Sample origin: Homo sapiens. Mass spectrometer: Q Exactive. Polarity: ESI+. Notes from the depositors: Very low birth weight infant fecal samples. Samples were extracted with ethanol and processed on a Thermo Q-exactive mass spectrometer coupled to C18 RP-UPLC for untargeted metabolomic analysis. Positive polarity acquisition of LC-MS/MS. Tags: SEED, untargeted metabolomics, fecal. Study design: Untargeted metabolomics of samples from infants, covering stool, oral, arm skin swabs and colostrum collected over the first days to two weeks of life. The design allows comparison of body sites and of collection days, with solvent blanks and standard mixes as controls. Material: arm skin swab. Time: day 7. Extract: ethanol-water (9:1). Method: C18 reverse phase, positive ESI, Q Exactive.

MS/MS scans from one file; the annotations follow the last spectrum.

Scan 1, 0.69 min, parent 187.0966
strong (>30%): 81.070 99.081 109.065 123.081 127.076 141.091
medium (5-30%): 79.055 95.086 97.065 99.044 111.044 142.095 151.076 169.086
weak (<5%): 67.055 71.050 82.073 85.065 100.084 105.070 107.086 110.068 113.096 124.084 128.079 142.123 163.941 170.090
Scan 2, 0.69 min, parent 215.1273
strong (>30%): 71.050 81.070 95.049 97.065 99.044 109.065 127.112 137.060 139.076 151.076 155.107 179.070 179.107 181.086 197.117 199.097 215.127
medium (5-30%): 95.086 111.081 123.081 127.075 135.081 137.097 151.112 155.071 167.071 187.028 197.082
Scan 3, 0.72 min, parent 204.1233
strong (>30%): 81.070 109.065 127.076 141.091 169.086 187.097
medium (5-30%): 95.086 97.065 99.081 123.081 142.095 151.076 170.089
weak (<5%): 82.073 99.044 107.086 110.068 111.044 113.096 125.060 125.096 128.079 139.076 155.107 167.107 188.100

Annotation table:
1 (187.0966): Composition C9H15O4+; not identified further.
Peak assignments: 71.050 C4H7O+ | 79.055 C6H7+ | 81.070 C6H9+ | 85.065 C5H9O+ | 95.086 C7H11+ loss of C2H4O4 | 97.065 C6H9O+ loss of C3H6O3 | 99.044 C5H7O2+ loss of C4H8O2 | 99.081 C6H11O+ loss of C3H4O3 | 105.070 C8H9+ loss of CH6O4 | 109.065 C7H9O+ loss of C2H6O3 | 111.044 C6H7O2+ loss of C3H8O2 | 127.076 C7H11O2+ loss of C2H4O2 | 141.091 C8H13O2+ loss of CH2O2 | 151.076 C9H11O2+ loss of 2 H2O | 169.086 C9H13O3+ loss of H2O
2 (215.1273): Ion C11H19O4+, likely [M+H]+ of C11H18O4; structure open.
Peak assignments: 71.050 C4H7O+ | 81.070 C6H9+ | 95.049 C6H7O+ | 95.086 C7H11+ | 97.065 C6H9O+ | 99.044 C5H7O2+ | 109.065 C7H9O+ | 111.081 C7H11O+ | 127.075 C7H11O2+ loss of C4H8O2 | 127.112 C8H15O+ loss of C3H4O3 | 137.060 C8H9O2+ loss of C3H10O2 | 137.097 C9H13O+ loss of C2H6O3 | 139.076 C8H11O2+ loss of C3H8O2 | 151.076 C9H11O2+ loss of C2H8O2 | 151.112 C10H15O+ loss of CH2O2 + H2O | 155.071 C8H11O3+ loss of C3H8O | 155.107 C9H15O2+ loss of C2H4O2 | 167.071 C9H11O3+ loss of C2H8O | 179.107 C11H15O2+ loss of 2 H2O | 181.086 C10H13O3+ loss of CH6O | 197.117 C11H17O3+ loss of H2O | 199.097 C10H15O4+ loss of CH4 | 215.127 C11H19O4+ (precursor)
3 (204.1233): Ion C9H18NO4+, likely [M+NH4]+ of C9H14O4; structure open. Confidence 0.99.
Peak assignments: 81.070 C6H9+ | 95.086 C7H11+ | 97.065 C6H9O+ | 99.081 C6H11O+ | 109.065 C7H9O+ loss of C2H9NO3 | 113.096 C7H13O+ loss of C2H5NO3 | 127.076 C7H11O2+ loss of C2H7NO2 | 141.091 C8H13O2+ loss of CH5NO2 | 151.076 C9H11O2+ loss of 2 H2O + NH3 | 169.086 C9H13O3+ loss of H2O + NH3 | 187.097 C9H15O4+ loss of NH3
